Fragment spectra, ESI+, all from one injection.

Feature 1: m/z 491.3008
81.0701: 5 (C6H9+), 83.0856: 4, 95.0855: 6 (C7H11+), 97.0649: 5 (C6H9O+), 99.0803: 4 (C6H11O+), 105.0700: 3
107.0855: 6 (C8H11+), 109.0649: 3, 109.1012: 10 (C8H13+), 111.0804: 3, 113.0597: 10 (C6H9O2+), 121.1012: 5 (C9H13+)
125.0962: 4, 127.1117: 8 (C8H15O+), 133.1012: 4, 137.0963: 7 (C9H13O+), 139.0754: 4, 149.1321: 4
151.0753: 18 (C9H11O2+), 153.0910: 12 (C9H13O2+), 155.1066: 6 (C9H15O2+), 165.0910: 3, 167.1067: 100 (C10H15O2+), 167.1430: 13 (C11H19O+)
179.0706: 6 (C10H11O3+), 209.1172: 6 (C12H17O3+), 237.1116: 5 (C13H17O4+), 249.1481: 6 (C15H21O3+), 289.1437: 15 (C17H21O4+), 289.1797: 4 (C18H25O3+)
301.1799: 62 (C19H25O3+), 307.1540: 5 (C17H23O5+), 307.1907: 6 (C18H27O4+), 325.2011: 18 (C18H29O5+), 473.2899: 54 (C28H41O6+), 491.3012: 6 (C28H43O7+ precursor)
Which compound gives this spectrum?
Ion formula probably C28H43O7+. Elutes at 10.8 min.

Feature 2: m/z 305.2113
81.0700: 2 (C6H9+), 95.0855: 3 (C7H11+), 107.0855: 4 (C8H11+), 109.1012: 5 (C8H13+), 119.0856: 2 (C9H11+), 121.1011: 2 (C9H13+)
123.1169: 2 (C9H15+), 133.1011: 2 (C10H13+), 147.1168: 3 (C11H15+), 153.0909: 3 (C9H13O2+), 157.1011: 1 (C12H13+), 161.0959: 2 (C11H13O+)
161.1325: 2 (C12H17+), 171.1168: 2 (C13H15+), 173.1324: 1 (C13H17+), 175.1118: 5 (C12H15O+), 175.1478: 3 (C13H19+), 185.1325: 2 (C14H17+)
189.0911: 2 (C12H13O2+), 189.1274: 3 (C13H17O+), 199.1482: 2 (C15H19+), 203.1430: 3 (C14H19O+), 207.1016: 7 (C12H15O3+), 217.1225: 17 (C14H17O2+)
217.1567: 4, 231.1380: 3 (C15H19O2+), 235.1329: 6 (C14H19O3+), 245.1537: 18 (C16H21O2+), 245.1898: 2 (C17H25O+), 259.2057: 9 (C18H27O+)
261.2216: 2 (C18H29O+), 263.1643: 7 (C16H23O3+), 269.1899: 3 (C19H25O+), 287.2008: 20 (C19H27O2+), 287.2363: 2, 305.2112: 100 (C19H29O3+ precursor)
Which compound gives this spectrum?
The ion is C19H29O3+. Elutes at 10.8 min.

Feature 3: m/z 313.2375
79.0545: 5 (C6H7+), 81.0700: 16 (C6H9+), 83.0493: 5 (C5H7O+), 83.0857: 49 (C6H11+), 93.0699: 7 (C7H9+), 95.0489: 4 (C6H7O+)
95.0856: 16 (C7H11+), 97.0648: 4, 97.1011: 5 (C7H13+), 105.0699: 5 (C8H9+), 107.0855: 7 (C8H11+), 109.0648: 5 (C7H9O+)
109.1013: 17 (C8H13+), 111.0805: 26 (C7H11O+), 119.0854: 7 (C9H11+), 121.1013: 9 (C9H13+), 123.0805: 5 (C8H11O+), 123.1169: 11 (C9H15+)
129.0910: 100 (C7H13O2+), 131.0855: 5 (C10H11+), 133.1011: 9 (C10H13+), 135.0803: 4 (C9H11O+), 135.1165: 5 (C10H15+), 137.0961: 4
145.1011: 4 (C11H13+), 147.1168: 5 (C11H15+), 153.1274: 16 (C10H17O+), 157.0859: 11 (C8H13O3+), 157.1014: 4 (C12H13+), 159.1172: 4 (C12H15+)
169.1228: 4, 171.1167: 4 (C13H15+), 183.1168: 5, 193.1586: 12 (C13H21O+), 263.2010: 10 (C17H27O2+), 281.2115: 99 (C17H29O3+)
Which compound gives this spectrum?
Ion C18H33O4+, likely [M+H]+ of C18H32O4; structure open. Elutes at 10.8 min.

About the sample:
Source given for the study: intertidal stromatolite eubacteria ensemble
Instrument: Q Exactive
This injection: material: pool water (dissolved organic matter); method: C18 reverse phase, positive ESI, Q Exactive; setting: marine water; site: S9
Dataset: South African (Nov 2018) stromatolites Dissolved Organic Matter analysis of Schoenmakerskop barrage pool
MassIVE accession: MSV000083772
